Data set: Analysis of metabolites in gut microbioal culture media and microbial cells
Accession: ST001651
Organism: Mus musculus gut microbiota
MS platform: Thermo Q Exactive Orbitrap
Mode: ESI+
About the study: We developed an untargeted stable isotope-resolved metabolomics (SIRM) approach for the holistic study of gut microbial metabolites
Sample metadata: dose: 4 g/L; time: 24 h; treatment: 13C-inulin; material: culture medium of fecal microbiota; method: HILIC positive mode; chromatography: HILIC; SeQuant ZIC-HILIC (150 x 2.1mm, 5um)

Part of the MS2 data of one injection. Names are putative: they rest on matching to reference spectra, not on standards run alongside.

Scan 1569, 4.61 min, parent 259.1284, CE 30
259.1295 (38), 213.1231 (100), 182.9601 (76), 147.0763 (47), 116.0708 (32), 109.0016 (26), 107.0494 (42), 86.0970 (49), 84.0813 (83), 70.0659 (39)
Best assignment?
Ion formula C11H19N2O5+; adduct and structure open. Likely class: Carboxylic acids and derivatives.
Peak formulas, by exact mass: m/z 70.0659 C4H8N+; m/z 84.0813 C5H10N+; m/z 86.0970 C5H12N+; m/z 107.0494 C7H7O+; m/z 116.0708 C5H10NO2+; m/z 147.0763 C5H11N2O3+; m/z 213.1231 C10H17N2O3+ (CH2O2 lost); m/z 259.1295 precursor

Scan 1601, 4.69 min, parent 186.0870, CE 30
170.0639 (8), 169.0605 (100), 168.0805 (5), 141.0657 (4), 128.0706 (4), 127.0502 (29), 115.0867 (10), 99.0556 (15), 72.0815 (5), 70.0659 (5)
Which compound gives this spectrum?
Ion formula C7H12N3O3+; adduct and structure open.
Peak formulas, by exact mass: m/z 70.0659 C4H8N+; m/z 72.0815 C4H10N+; m/z 99.0556 C4H7N2O+ (C3H5NO2 lost); m/z 115.0867 C5H11N2O+ (C2HNO2 lost); m/z 127.0502 C5H7N2O2+ (C2H5NO lost); m/z 128.0706 C6H10NO2+ (CH2N2O lost); m/z 141.0657 C6H9N2O2+ (CH3NO lost); m/z 169.0605 C7H9N2O3+ (NH3 lost)
Ranked candidates for C7H11N3O3 [M+H]+: 2-(5-methyl-3,6-dioxopiperazin-2-yl)acetamide, CC1NC(=O)C(CC(N)=O)NC1=O: 0.13; other: 0.87

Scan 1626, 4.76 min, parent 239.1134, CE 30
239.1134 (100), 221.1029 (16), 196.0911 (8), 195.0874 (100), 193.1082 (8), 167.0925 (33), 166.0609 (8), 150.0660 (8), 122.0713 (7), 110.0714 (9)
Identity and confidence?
Ion formula C10H15N4O3+; adduct and structure open.
Peak formulas, by exact mass: m/z 110.0714 C5H8N3+; m/z 122.0713 C6H8N3+; m/z 150.0660 C7H8N3O+ (C3H7NO2 lost); m/z 166.0609 C7H8N3O2+ (C3H7NO lost); m/z 167.0925 C7H11N4O+ (C3H4O2 lost); m/z 193.1082 C9H13N4O+ (CH2O2 lost); m/z 195.0874 C8H11N4O2+ (C2H4O lost); m/z 221.1029 C10H13N4O2+ (H2O lost); m/z 239.1134 precursor

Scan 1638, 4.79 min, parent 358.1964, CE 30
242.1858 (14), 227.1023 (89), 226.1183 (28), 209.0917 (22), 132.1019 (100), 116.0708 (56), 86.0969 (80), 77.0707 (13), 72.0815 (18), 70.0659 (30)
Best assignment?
C16H28N3O6+; most likely C16H27N3O6 as [M+H]+. No structure assigned.
Peak formulas, by exact mass: m/z 70.0659 C4H8N+; m/z 72.0815 C4H10N+; m/z 77.0707 C2H9N2O+; m/z 86.0969 C5H12N+; m/z 116.0708 C5H10NO2+; m/z 132.1019 C6H14NO2+; m/z 209.0917 C10H13N2O3+; m/z 226.1183 C10H16N3O3+; m/z 227.1023 C10H15N2O4+; m/z 242.1858 C12H24N3O2+

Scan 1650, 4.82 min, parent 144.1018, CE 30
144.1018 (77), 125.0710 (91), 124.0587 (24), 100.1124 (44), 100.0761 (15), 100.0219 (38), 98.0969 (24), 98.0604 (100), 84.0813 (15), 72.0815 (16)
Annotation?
Ion formula C7H14NO2+; adduct and structure open.
Peak formulas, by exact mass: m/z 72.0815 C4H10N+ (C3H4O2 lost); m/z 84.0813 C5H10N+ (C2H4O2 lost); m/z 98.0604 C5H8NO+ (C2H6O lost); m/z 98.0969 C6H12N+ (CH2O2 lost); m/z 100.0761 C5H10NO+ (C2H4O lost); m/z 100.1124 C6H14N+ (CO2 lost); m/z 144.1018 precursor

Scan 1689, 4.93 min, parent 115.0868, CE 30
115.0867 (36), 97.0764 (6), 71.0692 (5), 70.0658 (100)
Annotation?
Ion formula C5H11N2O+; adduct and structure open. Likely class: Carboxylic acids and derivatives.
Peak formulas, by exact mass: m/z 70.0658 C4H8N+ (CH3NO lost); m/z 97.0764 C5H9N2+ (H2O lost); m/z 115.0867 precursor
Ranked candidates: 3-aminopiperidin-2-one, NC1CCCNC1=O as [M+H]+: 0.29; Ornithine, NCCCC(N)C(=O)O as [M+H-H2O]+: 0.16; prolinamide, NC(=O)C1CCCN1 as [M+H]+: 0.04; other: 0.51

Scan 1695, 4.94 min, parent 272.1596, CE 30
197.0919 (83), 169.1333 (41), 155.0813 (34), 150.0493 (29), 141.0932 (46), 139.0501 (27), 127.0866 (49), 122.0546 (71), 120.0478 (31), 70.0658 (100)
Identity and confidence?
C12H22N3O4+; most likely C12H21N3O4 as [M+H]+. No structure assigned.
Peak formulas, by exact mass: m/z 70.0658 C4H8N+; m/z 127.0866 C6H11N2O+; m/z 139.0501 C6H7N2O2+; m/z 155.0813 C7H11N2O2+; m/z 169.1333 C9H17N2O+; m/z 197.0919 C9H13N2O3+ (C3H9NO lost)
Ranked candidates for C12H21N3O4 [M+H]+: Pro-Gly-Val, CC(C)C(NC(=O)CNC(=O)C1CCCN1)C(=O)O: 0.10; other: 0.90

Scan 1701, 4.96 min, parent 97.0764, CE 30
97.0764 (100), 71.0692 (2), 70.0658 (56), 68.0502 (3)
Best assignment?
Ion formula C5H9N2+; adduct and structure open.
Peak formulas, by exact mass: m/z 68.0502 C4H6N+ (CH3N lost); m/z 70.0658 C4H8N+ (HCN lost); m/z 97.0764 precursor
Ranked candidates for C5H8N2 [M+H]+: 5-ethyl-1H-imidazole, CCc1cnc[nH]1: 0.07; 4,5-dimethyl-1H-imidazole, Cc1nc[nH]c1C: 0.04; other: 0.89

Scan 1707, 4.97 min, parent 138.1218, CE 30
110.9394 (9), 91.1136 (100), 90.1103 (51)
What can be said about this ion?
Unknown.

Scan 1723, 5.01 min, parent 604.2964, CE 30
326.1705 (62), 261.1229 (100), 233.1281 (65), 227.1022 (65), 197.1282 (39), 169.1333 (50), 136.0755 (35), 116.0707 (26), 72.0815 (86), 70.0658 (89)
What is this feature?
C29H42N5O9+; most likely C29H41N5O9 as [M+H]+. No structure assigned.
Peak formulas, by exact mass: m/z 70.0658 C4H8N+; m/z 72.0815 C4H10N+; m/z 116.0707 C5H10NO2+; m/z 136.0755 C8H10NO+; m/z 169.1333 C9H17N2O+; m/z 197.1282 C10H17N2O2+; m/z 227.1022 C10H15N2O4+; m/z 233.1281 C13H17N2O2+; m/z 261.1229 C14H17N2O3+; m/z 326.1705 C15H24N3O5+
Ranked candidates for C29H41N5O9 [M+H]+: beta-casochemotide-1, CC(C)C(NC(=O)C1CCCN1C(=O)C(N)Cc1ccc(O)cc1)C(=O)NC(CCC(=O)O)C(=O)N1CCCC1C(=O)O: 0.56; other: 0.44

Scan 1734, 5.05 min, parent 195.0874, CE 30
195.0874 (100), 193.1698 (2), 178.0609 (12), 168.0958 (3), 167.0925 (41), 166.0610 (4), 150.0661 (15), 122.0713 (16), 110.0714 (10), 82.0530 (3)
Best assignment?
Ion formula C8H11N4O2+; adduct and structure open. Likely class: Carboxylic acids and derivatives.
Peak formulas, by exact mass: m/z 110.0714 C5H8N3+ (C3H3NO2 lost); m/z 122.0713 C6H8N3+ (C2H3NO2 lost); m/z 150.0661 C7H8N3O+ (CH3NO lost); m/z 166.0610 C7H8N3O2+ (CH3N lost); m/z 167.0925 C7H11N4O+ (CO lost); m/z 178.0609 C8H8N3O2+ (NH3 lost); m/z 195.0874 precursor

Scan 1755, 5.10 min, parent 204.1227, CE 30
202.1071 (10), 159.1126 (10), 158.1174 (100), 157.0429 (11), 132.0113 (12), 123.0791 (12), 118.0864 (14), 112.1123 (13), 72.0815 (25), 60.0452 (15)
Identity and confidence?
Ion formula C9H18NO4+; adduct and structure open.
Peak formulas, by exact mass: m/z 60.0452 C2H6NO+; m/z 72.0815 C4H10N+; m/z 112.1123 C7H14N+ (C2H4O4 lost); m/z 118.0864 C5H12NO2+ (C4H6O2 lost); m/z 158.1174 C8H16NO2+ (CH2O2 lost)

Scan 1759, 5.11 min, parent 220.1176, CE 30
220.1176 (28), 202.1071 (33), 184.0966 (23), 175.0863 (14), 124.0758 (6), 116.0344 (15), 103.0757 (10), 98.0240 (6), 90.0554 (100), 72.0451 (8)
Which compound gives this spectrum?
C9H17NO5, seen as [M+H]+. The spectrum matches pantothenic acid, O=C(NCCC(=O)O)C(O)C(C)(C)CO (MSI level 2).
Peak formulas, by exact mass: m/z 72.0451 C3H6NO+; m/z 90.0554 C3H8NO2+; m/z 98.0240 C4H4NO2+; m/z 103.0757 C5H11O2+ from *C(O)C(C)(C)CO; m/z 116.0344 C4H6NO3+ from *C(=O)NCCC(=O)O; m/z 124.0758 C7H10NO+ (C2H8O4 lost); m/z 184.0966 C9H14NO3+ (2 H2O lost); m/z 202.1071 C9H16NO4+ (H2O lost); m/z 220.1176 precursor

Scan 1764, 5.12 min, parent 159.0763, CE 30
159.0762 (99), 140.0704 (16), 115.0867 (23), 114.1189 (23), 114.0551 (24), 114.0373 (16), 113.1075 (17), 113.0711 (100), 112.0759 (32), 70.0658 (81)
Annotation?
C6H11N2O3+; most likely C6H10N2O3 as [M+H]+. No structure assigned.
Peak formulas, by exact mass: m/z 70.0658 C4H8N+ (C2H3NO3 lost); m/z 113.0711 C5H9N2O+ (CH2O2 lost); m/z 114.0551 C5H8NO2+ (CH3NO lost); m/z 115.0867 C5H11N2O+ (CO2 lost); m/z 159.0762 precursor

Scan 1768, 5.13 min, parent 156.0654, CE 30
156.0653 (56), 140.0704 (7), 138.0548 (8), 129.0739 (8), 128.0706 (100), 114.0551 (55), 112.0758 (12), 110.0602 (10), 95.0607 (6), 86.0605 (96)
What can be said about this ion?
Ion formula C7H10NO3+; adduct and structure open.
Peak formulas, by exact mass: m/z 86.0605 C4H8NO+ (C3H2O2 lost); m/z 110.0602 C6H8NO+ (CH2O2 lost); m/z 112.0758 C6H10NO+ (CO2 lost); m/z 114.0551 C5H8NO2+ (C2H2O lost); m/z 128.0706 C6H10NO2+ (CO lost); m/z 138.0548 C7H8NO2+ (H2O lost); m/z 156.0653 precursor
Ranked candidates for C7H11NO4 [M+H-H2O]+: Oxaceprol, CC(=O)N1CC(O)CC1C(=O)O: 0.30; other: 0.70

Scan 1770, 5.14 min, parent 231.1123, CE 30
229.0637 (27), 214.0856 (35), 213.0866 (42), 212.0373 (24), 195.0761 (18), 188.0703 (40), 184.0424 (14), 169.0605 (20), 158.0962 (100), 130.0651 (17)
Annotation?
Ion formula C13H15N2O2+; adduct and structure open.
Peak formulas, by exact mass: m/z 130.0651 C9H8N+; m/z 158.0962 C11H12N+ (C2H3NO2 lost); m/z 188.0703 C11H10NO2+ (C2H5N lost); m/z 214.0856 C13H12NO2+ (NH3 lost)
Ranked candidates for C13H14N2O2 [M+H]+: Tetrahydroharman-3-carboxylic acid, CC1NC(C(=O)O)Cc2c1[nH]c1ccccc21: 0.43; other: 0.57

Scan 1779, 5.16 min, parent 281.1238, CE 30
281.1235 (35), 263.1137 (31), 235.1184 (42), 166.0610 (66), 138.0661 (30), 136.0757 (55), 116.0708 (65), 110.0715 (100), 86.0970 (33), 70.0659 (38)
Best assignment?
C12H17N4O4+; most likely C12H16N4O4 as [M+H]+. No structure assigned.
Peak formulas, by exact mass: m/z 70.0659 C4H8N+; m/z 86.0970 C5H12N+; m/z 110.0715 C5H8N3+; m/z 116.0708 C5H10NO2+; m/z 136.0757 C8H10NO+; m/z 138.0661 C6H8N3O+; m/z 166.0610 C7H8N3O2+; m/z 235.1184 C11H15N4O2+ (CH2O2 lost); m/z 263.1137 C12H15N4O3+ (H2O lost); m/z 281.1235 precursor
Ranked candidates for C12H16N4O4 [M+H]+: O=CN1CCCC1C(=O)NC(Cc1cnc[nH]1)C(=O)O (in silico): 0.08; O=CNC(Cc1cnc[nH]1)C(=O)N1CCCC1C(=O)O (in silico): 0.08; other: 0.84

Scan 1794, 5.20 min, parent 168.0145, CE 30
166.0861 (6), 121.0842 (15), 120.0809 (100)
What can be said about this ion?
No annotation.

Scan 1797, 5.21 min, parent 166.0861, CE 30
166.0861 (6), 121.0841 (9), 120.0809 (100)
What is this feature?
Neutral formula C9H11NO2 ([M+H]+); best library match Phenylalanine, SMILES NC(Cc1ccccc1)C(=O)O.
Peak formulas, by exact mass: m/z 120.0809 C8H10N+ (CH2O2 lost); m/z 166.0861 precursor

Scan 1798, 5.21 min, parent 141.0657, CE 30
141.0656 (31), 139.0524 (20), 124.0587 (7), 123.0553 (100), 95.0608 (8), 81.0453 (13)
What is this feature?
Ion formula C6H9N2O2+; adduct and structure open.
Peak formulas, by exact mass: m/z 81.0453 C4H5N2+ (C2H4O2 lost); m/z 95.0608 C5H7N2+ (CH2O2 lost); m/z 123.0553 C6H7N2O+ (H2O lost); m/z 141.0656 precursor

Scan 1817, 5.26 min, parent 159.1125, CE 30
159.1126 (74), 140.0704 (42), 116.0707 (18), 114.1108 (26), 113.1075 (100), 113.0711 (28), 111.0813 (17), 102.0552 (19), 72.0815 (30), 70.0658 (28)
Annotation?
C7H15N2O2+; most likely C7H14N2O2 as [M+H]+. No structure assigned.
Peak formulas, by exact mass: m/z 70.0658 C4H8N+ (C3H7NO2 lost); m/z 72.0815 C4H10N+ (C3H5NO2 lost); m/z 102.0552 C4H8NO2+ (C3H7N lost); m/z 113.0711 C5H9N2O+ (C2H6O lost); m/z 113.1075 C6H13N2+ (CH2O2 lost); m/z 116.0707 C5H10NO2+ (C2H5N lost); m/z 159.1126 precursor
Ranked candidates for C7H14N2O2 [M+H]+: diazocane-3-carboxylic acid, O=C(O)C1CCCCCNN1: 0.10; other: 0.90

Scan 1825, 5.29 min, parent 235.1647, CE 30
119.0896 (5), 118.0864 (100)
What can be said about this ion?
Ion formula C10H23N2O4+; adduct and structure open.
Peak formulas, by exact mass: m/z 118.0864 C5H12NO2+

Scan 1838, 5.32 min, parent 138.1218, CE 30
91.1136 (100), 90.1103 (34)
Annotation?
No annotation.

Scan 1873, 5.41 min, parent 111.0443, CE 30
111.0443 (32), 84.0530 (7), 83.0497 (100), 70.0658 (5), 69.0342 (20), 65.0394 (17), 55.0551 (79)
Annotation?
C6H7O2+; most likely C6H6O2 as [M+H]+. No structure assigned.
Peak formulas, by exact mass: m/z 55.0551 C4H7+ (C2O2 lost); m/z 65.0394 C5H5+ (CH2O2 lost); m/z 69.0342 C4H5O+ (C2H2O lost); m/z 83.0497 C5H7O+ (CO lost); m/z 111.0443 precursor
Ranked candidates for C6H6O2 [M+H]+: 2-Furanacetaldehyde, O=CCc1ccco1: 0.39; Hydroquinone, Oc1ccc(O)cc1: 0.05; Resorcinol, Oc1cccc(O)c1: 0.04; 2-(furan-3-yl)acetaldehyde, O=CCc1ccoc1: 0.03; other: 0.49

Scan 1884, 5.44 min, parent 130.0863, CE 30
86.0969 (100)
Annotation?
Ion formula C6H12NO2+; adduct and structure open.
Peak formulas, by exact mass: m/z 86.0969 C5H12N+ (CO2 lost)

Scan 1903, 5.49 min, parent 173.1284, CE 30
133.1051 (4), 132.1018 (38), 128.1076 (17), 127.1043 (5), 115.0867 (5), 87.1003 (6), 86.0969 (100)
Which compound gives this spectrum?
Ion formula C8H17N2O2+; adduct and structure open.
Peak formulas, by exact mass: m/z 86.0969 C5H12N+ (C3H5NO2 lost); m/z 115.0867 C5H11N2O+ (C3H6O lost); m/z 128.1076 C7H14NO+ (CH3NO lost); m/z 132.1018 C6H14NO2+ (C2H3N lost)

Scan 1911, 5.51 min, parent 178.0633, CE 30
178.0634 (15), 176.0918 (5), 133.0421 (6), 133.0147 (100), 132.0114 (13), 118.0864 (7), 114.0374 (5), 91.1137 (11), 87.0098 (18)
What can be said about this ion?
Unknown.

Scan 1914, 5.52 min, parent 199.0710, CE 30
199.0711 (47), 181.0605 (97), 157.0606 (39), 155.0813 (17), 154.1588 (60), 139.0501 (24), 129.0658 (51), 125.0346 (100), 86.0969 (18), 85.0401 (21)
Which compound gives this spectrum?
Ion formula C8H11N2O4+; adduct and structure open.
Peak formulas, by exact mass: m/z 85.0401 C3H5N2O+; m/z 125.0346 C5H5N2O2+ (C3H6O2 lost); m/z 129.0658 C5H9N2O2+ (C3H2O2 lost); m/z 139.0501 C6H7N2O2+ (C2H4O2 lost); m/z 155.0813 C7H11N2O2+ (CO2 lost); m/z 157.0606 C6H9N2O3+ (C2H2O lost); m/z 181.0605 C8H9N2O3+ (H2O lost); m/z 199.0711 precursor

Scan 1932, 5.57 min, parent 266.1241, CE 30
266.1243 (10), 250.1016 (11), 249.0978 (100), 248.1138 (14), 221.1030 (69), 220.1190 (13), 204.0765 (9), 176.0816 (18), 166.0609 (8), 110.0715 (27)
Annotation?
C11H16N5O3+; most likely C11H15N5O3 as [M+H]+. No structure assigned.
Peak formulas, by exact mass: m/z 110.0715 C5H8N3+; m/z 166.0609 C7H8N3O2+; m/z 176.0816 C9H10N3O+ (C2H6N2O2 lost); m/z 204.0765 C10H10N3O2+ (CH6N2O lost); m/z 220.1190 C10H14N5O+ (CH2O2 lost); m/z 221.1030 C10H13N4O2+ (CH3NO lost); m/z 248.1138 C11H14N5O2+ (H2O lost); m/z 249.0978 C11H13N4O3+ (NH3 lost); m/z 266.1243 precursor
Ranked candidates: NC(=O)CCC1NC(=O)C(Cc2cnc[nH]2)NC1=O as [M+H]+ (in silico): 0.19; glutaminylhistidine, NC(=O)CCC(N)C(=O)NC(Cc1cnc[nH]1)C(=O)O as [M+H-H2O]+: 0.04; other: 0.77

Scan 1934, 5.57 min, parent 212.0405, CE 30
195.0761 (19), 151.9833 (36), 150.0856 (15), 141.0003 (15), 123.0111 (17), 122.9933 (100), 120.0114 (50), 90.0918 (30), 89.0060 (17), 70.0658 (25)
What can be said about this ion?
C6H14NO3S2+; most likely C6H13NO3S2 as [M+H]+. No structure assigned.
Peak formulas, by exact mass: m/z 70.0658 C4H8N+; m/z 89.0060 C3H5OS+; m/z 90.0918 C4H12NO+; m/z 120.0114 C3H6NO2S+ (C3H8OS lost); m/z 122.9933 C3H7OS2+ (C3H7NO2 lost); m/z 123.0111 C3H7O3S+ (C3H7NS lost); m/z 151.9833 C3H6NO2S2+ (C3H8O lost)

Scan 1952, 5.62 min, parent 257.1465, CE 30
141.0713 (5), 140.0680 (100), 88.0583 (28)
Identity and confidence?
Ion formula C10H22N2NaO4+; adduct and structure open. Another ion of the same compound would help confirm this.
Peak formulas, by exact mass: m/z 140.0680 C5H11NNaO2+

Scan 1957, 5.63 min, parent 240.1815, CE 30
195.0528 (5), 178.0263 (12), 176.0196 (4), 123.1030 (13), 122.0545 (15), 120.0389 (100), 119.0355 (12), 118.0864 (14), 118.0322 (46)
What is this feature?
Unassigned.

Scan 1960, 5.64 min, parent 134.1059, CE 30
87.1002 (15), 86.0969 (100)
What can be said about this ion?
Unknown.

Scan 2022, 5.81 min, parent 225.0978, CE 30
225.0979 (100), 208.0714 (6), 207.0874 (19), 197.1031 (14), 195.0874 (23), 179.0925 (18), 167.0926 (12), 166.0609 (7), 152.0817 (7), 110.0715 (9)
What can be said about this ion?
C9H13N4O3+; most likely C9H12N4O3 as [M+H]+. No structure assigned.
Peak formulas, by exact mass: m/z 110.0715 C5H8N3+; m/z 152.0817 C7H10N3O+ (C2H3NO2 lost); m/z 166.0609 C7H8N3O2+ (C2H5NO lost); m/z 167.0926 C7H11N4O+ (C2H2O2 lost); m/z 179.0925 C8H11N4O+ (CH2O2 lost); m/z 195.0874 C8H11N4O2+ (CH2O lost); m/z 197.1031 C8H13N4O2+ (CO lost); m/z 207.0874 C9H11N4O2+ (H2O lost); m/z 208.0714 C9H10N3O3+ (NH3 lost); m/z 225.0979 precursor
Ranked candidates for C9H12N4O3 [M+H]+: O=C1NC(Cc2cnc[nH]2)C(=O)NC1CO (in silico): 0.15; other: 0.85

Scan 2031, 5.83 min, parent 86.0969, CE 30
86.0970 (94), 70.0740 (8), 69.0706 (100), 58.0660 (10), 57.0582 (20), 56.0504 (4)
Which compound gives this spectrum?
Unassigned.

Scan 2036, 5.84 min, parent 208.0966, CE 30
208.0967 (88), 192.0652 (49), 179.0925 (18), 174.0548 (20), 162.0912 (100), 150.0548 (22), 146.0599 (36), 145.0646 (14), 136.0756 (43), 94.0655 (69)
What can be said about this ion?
C11H14NO3+; most likely C11H13NO3 as [M+H]+. No structure assigned.
Peak formulas, by exact mass: m/z 94.0655 C6H8N+; m/z 136.0756 C8H10NO+ (C3H4O2 lost); m/z 145.0646 C10H9O+ (CH5NO2 lost); m/z 146.0599 C9H8NO+ (C2H6O2 lost); m/z 150.0548 C8H8NO2+ (C3H6O lost); m/z 162.0912 C10H12NO+ (CH2O2 lost); m/z 174.0548 C10H8NO2+ (CH6O lost); m/z 192.0652 C10H10NO3+ (CH4 lost); m/z 208.0967 precursor

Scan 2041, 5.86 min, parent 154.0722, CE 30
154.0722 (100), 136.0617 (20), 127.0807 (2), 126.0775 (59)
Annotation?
Level 2: C5H7N5O | [M+H]+ | Nc1ncnc(N)c1NC=O.
Peak formulas, by exact mass: m/z 136.0617 C5H6N5+ (H2O lost); m/z 154.0722 precursor

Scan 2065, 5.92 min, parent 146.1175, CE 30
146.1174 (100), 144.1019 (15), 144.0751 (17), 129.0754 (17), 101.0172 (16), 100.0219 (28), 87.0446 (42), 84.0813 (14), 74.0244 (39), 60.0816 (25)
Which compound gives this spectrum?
Ion formula C7H16NO2+; adduct and structure open.
Peak formulas, by exact mass: m/z 60.0816 C3H10N+ (C4H6O2 lost); m/z 74.0244 C2H4NO2+ (C5H12 lost); m/z 84.0813 C5H10N+ (C2H6O2 lost); m/z 87.0446 C4H7O2+ (C3H9N lost); m/z 146.1174 precursor
